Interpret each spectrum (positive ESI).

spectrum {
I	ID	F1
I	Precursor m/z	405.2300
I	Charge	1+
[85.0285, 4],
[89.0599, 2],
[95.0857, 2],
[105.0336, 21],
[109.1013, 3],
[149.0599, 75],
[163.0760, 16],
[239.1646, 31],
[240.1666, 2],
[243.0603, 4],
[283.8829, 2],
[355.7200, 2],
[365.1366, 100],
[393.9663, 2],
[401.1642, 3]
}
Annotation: Unassigned. RT = 6.4 min

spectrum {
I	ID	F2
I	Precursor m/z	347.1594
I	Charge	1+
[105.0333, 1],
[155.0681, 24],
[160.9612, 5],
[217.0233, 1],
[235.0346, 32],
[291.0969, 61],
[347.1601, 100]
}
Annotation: C14H29NaO6P+; most likely C14H29O6P as [M+Na]+. No structure assigned. Estimated probability 0.98. RT = 6.3 min.
Possible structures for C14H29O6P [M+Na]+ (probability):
  CCCCOC(=O)COP(=O)(OCCCC)OCCCC (in silico) 0.17
  other 0.83
Peak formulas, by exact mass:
  m/z 347.1601 C14H29NaO6P+ precursor
  m/z 291.0969 C10H21NaO6P+
  m/z 235.0346 C6H13NaO6P+
  m/z 160.9612 C2H3NaO5P+
  m/z 155.0681 C6H12NaO3+

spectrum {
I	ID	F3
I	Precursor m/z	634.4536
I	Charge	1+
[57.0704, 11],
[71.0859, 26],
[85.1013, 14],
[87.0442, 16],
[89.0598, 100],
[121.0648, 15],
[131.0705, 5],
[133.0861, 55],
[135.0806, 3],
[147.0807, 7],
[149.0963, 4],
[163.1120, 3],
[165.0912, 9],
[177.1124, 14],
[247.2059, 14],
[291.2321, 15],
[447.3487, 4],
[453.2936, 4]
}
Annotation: Level 2: Nonoxynol-9 | C33H60O10 | [M+NH4]+ | CCCCCCCCCc1ccc(OCCOCCOCCOCCOCCOCCOCCOCCOCCO)cc1. Class: Benzenoids / Phenol ethers. RT = 6.9 min.
Peak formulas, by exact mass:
  m/z 291.2321 C19H31O2+ (piece *CCOCCOc1ccc(CCCCCCCCC)cc1)
  m/z 247.2059 C17H27O+ (piece *CCOc1ccc(CCCCCCCCC)cc1)
  m/z 177.1124 C8H17O4+ (piece *CCOCCOCCOCCO)
  m/z 165.0912 C10H13O2+
  m/z 163.1120 C11H15O+
  m/z 149.0963 C10H13O+
  m/z 147.0807 C10H11O+
  m/z 135.0806 C9H11O+
  m/z 133.0861 C6H13O3+ (piece *CCOCCOCCO)
  m/z 131.0705 C6H11O3+
  m/z 121.0648 C8H9O+
  m/z 89.0598 C4H9O2+ (piece *CCOCCO)
  m/z 87.0442 C4H7O2+
  m/z 85.1013 C6H13+ (piece *CCCCCC)
  m/z 71.0859 C5H11+ (piece *CCCCC)
  m/z 57.0704 C4H9+ (piece *CCCC)

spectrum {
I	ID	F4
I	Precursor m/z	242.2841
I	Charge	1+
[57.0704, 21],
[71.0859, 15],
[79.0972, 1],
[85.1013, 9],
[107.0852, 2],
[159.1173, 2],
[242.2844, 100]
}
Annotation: The ion is C16H36N+. Class: Organonitrogen compounds. Estimated probability 1.00. RT = 6.2 min.
Peak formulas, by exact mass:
  m/z 242.2844 C16H36N+ precursor
  m/z 85.1013 C6H13+
  m/z 71.0859 C5H11+
  m/z 57.0704 C4H9+

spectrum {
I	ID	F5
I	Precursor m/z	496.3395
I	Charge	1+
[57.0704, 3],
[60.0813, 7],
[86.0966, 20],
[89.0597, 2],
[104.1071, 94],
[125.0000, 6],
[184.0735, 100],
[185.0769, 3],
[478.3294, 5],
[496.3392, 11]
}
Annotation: LPC 16:0, C24H50NO7P, [M+H]+; lysophosphatidylcholine by its class-specific fragments. The spectrum gives chain length, not branching or attachment site. RT = 6.3 min.
Peak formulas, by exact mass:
  m/z 496.3392 C24H51NO7P+ precursor
  m/z 478.3294 C24H49NO6P+
  m/z 184.0735 C5H15NO4P+
  m/z 125.0000 C2H6O4P+
  m/z 104.1071 C5H14NO+
  m/z 86.0966 C5H12N+
  m/z 60.0813 C3H10N+

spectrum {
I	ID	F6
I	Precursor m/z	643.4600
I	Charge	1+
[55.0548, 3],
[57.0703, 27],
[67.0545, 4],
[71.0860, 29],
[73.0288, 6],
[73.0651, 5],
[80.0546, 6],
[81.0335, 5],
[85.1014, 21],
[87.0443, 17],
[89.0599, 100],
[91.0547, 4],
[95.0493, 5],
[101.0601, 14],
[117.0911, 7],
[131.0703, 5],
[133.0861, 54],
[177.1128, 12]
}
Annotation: C32H67O12+; most likely C32H66O12 as [M+H]+. No structure assigned. Class: Organooxygen compounds. Estimated probability 0.95. RT = 6.1 min.
Possible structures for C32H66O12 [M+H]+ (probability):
  CCCCCCCCCCOCCOCCOCCOCCOCCOCCOCCOCCOCCOCCOCCO 0.49
  other 0.51
Peak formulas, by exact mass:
  m/z 177.1128 C8H17O4+
  m/z 133.0861 C6H13O3+
  m/z 131.0703 C6H11O3+
  m/z 117.0911 C6H13O2+
  m/z 101.0601 C5H9O2+
  m/z 95.0493 C6H7O+
  m/z 89.0599 C4H9O2+
  m/z 87.0443 C4H7O2+
  m/z 85.1014 C6H13+
  m/z 81.0335 C5H5O+
  m/z 73.0651 C4H9O+
  m/z 73.0288 C3H5O2+
  m/z 71.0860 C5H11+
  m/z 57.0703 C4H9+

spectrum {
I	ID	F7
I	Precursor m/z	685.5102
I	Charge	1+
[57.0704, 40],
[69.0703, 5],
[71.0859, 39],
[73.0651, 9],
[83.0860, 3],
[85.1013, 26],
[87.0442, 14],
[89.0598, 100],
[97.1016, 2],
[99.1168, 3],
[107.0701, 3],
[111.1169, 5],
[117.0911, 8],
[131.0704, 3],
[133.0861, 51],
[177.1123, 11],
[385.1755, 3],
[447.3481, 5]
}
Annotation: C35H73O12+; most likely C35H72O12 as [M+H]+. No structure assigned. Class: Organooxygen compounds. Estimated probability 0.99. RT = 6.9 min.
Possible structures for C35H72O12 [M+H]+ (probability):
  CCCCCCCCCCCCCOCCOCCOCCOCCOCCOCCOCCOCCOCCOCCOCCO 0.30
  CC(C)CCCCCCCCCCOCCOCCOCCOCCOCCOCCOCCOCCOCCOCCOCCO 0.09
  CCCCCCC(C)CCCCCOCCOCCOCCOCCOCCOCCOCCOCCOCCOCCOCCO (in silico) 0.03
  other 0.58
Peak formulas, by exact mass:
  m/z 177.1123 C8H17O4+
  m/z 133.0861 C6H13O3+
  m/z 117.0911 C6H13O2+
  m/z 111.1169 C8H15+
  m/z 89.0598 C4H9O2+
  m/z 87.0442 C4H7O2+
  m/z 85.1013 C6H13+
  m/z 73.0651 C4H9O+
  m/z 71.0859 C5H11+
  m/z 69.0703 C5H9+
  m/z 57.0704 C4H9+

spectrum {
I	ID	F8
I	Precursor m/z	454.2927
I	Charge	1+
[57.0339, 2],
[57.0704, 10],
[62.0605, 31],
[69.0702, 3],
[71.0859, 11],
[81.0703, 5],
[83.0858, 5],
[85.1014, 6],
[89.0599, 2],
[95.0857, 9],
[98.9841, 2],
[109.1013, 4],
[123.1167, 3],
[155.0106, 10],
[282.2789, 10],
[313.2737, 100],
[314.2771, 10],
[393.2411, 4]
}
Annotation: Fragments are those of a lysophosphatidylethanolamine. Mass fits LPE 16:0, C21H44NO7P, as [M+H]+. Branching and the place of the chain on the backbone are not determined. RT = 6.2 min.
Peak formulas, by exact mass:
  m/z 313.2737 C19H37O3+
  m/z 282.2789 C18H36NO+
  m/z 155.0106 C3H8O5P+
  m/z 109.1013 C8H13+
  m/z 95.0857 C7H11+
  m/z 85.1014 C6H13+
  m/z 83.0858 C6H11+
  m/z 81.0703 C6H9+
  m/z 71.0859 C5H11+
  m/z 62.0605 C2H8NO+
  m/z 57.0704 C4H9+

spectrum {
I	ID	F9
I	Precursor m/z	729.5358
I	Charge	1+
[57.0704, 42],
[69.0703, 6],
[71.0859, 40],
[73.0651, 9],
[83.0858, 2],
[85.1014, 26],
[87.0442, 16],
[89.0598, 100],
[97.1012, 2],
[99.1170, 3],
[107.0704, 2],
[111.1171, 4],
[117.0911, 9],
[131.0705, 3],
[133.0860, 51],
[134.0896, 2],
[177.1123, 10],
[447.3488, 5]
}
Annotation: C37H77O13+; most likely C37H76O13 as [M+H]+. No structure assigned. Class: Organooxygen compounds. Estimated probability 0.98. RT = 6.9 min.
Possible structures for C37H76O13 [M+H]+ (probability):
  CCCCCCCCCCCCCOCCOCCOCCOCCOCCOCCOCCOCCOCCOCCOCCOCCO 0.30
  CC(C)CCCCCCCCCCOCCOCCOCCOCCOCCOCCOCCOCCOCCOCCOCCOCCO 0.04
  other 0.66
Peak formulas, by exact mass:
  m/z 177.1123 C8H17O4+
  m/z 133.0860 C6H13O3+
  m/z 117.0911 C6H13O2+
  m/z 89.0598 C4H9O2+
  m/z 87.0442 C4H7O2+
  m/z 85.1014 C6H13+
  m/z 73.0651 C4H9O+
  m/z 71.0859 C5H11+
  m/z 69.0703 C5H9+
  m/z 57.0704 C4H9+

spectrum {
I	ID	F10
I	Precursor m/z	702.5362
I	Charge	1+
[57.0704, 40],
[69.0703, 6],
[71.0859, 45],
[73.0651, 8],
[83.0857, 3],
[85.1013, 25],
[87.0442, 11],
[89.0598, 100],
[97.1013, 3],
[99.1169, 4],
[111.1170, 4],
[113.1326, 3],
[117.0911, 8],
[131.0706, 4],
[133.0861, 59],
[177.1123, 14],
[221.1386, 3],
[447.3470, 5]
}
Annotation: C35H76NO12+; most likely C35H72O12 as [M+NH4]+. No structure assigned. Class: Organooxygen compounds. Estimated probability 0.96. RT = 6.9 min.
Possible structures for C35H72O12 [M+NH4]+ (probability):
  CCCCCCCCCCCCCOCCOCCOCCOCCOCCOCCOCCOCCOCCOCCOCCO 0.30
  CC(C)CCCCCCCCCCOCCOCCOCCOCCOCCOCCOCCOCCOCCOCCOCCO 0.08
  other 0.62
Peak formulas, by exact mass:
  m/z 177.1123 C8H17O4+
  m/z 133.0861 C6H13O3+
  m/z 117.0911 C6H13O2+
  m/z 99.1169 C7H15+
  m/z 89.0598 C4H9O2+
  m/z 87.0442 C4H7O2+
  m/z 85.1013 C6H13+
  m/z 73.0651 C4H9O+
  m/z 71.0859 C5H11+
  m/z 69.0703 C5H9+
  m/z 57.0704 C4H9+

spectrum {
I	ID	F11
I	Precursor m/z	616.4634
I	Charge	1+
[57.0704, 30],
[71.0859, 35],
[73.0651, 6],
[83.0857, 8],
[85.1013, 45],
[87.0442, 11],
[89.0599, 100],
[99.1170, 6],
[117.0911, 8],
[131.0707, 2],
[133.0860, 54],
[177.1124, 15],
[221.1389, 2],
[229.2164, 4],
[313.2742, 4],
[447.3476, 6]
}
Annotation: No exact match. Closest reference: Polidocanol, CCCCCCCCCCCCOCCOCCOCCOCCOCCOCCOCCOCCOCCO ([M+NH4]+ 600.4681), shifted by +15.9949 (+O). Likely C30H62O11, observed as [M+NH4]+. Suggests an extra oxygen (hydroxylated or oxidized form). The formula is firmer than the structure. RT = 6.1 min.
Peak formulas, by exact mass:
  m/z 229.2164 C14H29O2+
  m/z 221.1389 C10H21O5+
  m/z 177.1124 C8H17O4+
  m/z 133.0860 C6H13O3+
  m/z 131.0707 C6H11O3+
  m/z 117.0911 C6H13O2+
  m/z 99.1170 C7H15+
  m/z 89.0599 C4H9O2+
  m/z 87.0442 C4H7O2+
  m/z 85.1013 C6H13+
  m/z 83.0857 C6H11+
  m/z 73.0651 C4H9O+
  m/z 71.0859 C5H11+
  m/z 57.0704 C4H9+

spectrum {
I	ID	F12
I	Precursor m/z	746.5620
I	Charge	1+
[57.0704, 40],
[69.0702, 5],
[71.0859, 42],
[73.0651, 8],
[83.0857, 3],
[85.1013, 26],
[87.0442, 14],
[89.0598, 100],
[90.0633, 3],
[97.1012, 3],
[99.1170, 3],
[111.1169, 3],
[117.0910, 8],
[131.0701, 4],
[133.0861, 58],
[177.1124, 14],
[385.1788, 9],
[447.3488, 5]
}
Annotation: C37H80NO13+; most likely C37H76O13 as [M+NH4]+. No structure assigned. Class: Organooxygen compounds. Estimated probability 0.98. RT = 6.9 min.
Possible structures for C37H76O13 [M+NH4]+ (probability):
  CCCCCCCCCCCCCOCCOCCOCCOCCOCCOCCOCCOCCOCCOCCOCCOCCO 0.30
  CC(C)CCCCCCCCCCOCCOCCOCCOCCOCCOCCOCCOCCOCCOCCOCCOCCO 0.06
  other 0.64
Peak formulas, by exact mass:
  m/z 177.1124 C8H17O4+
  m/z 133.0861 C6H13O3+
  m/z 117.0910 C6H13O2+
  m/z 89.0598 C4H9O2+
  m/z 87.0442 C4H7O2+
  m/z 85.1013 C6H13+
  m/z 73.0651 C4H9O+
  m/z 71.0859 C5H11+
  m/z 69.0702 C5H9+
  m/z 57.0704 C4H9+

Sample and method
Sample origin: Homo sapiens
Acquired on: Q Exactive
Preparation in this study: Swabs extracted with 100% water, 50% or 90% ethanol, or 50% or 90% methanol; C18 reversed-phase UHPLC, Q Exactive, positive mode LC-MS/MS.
This injection: material: feces; swab type: S2; method: C18 RP-UHPLC Q Exactive positive; extract: 100% water
Data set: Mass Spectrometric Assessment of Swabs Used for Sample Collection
Keywords: Swab, metabolomics, GNPS, feces
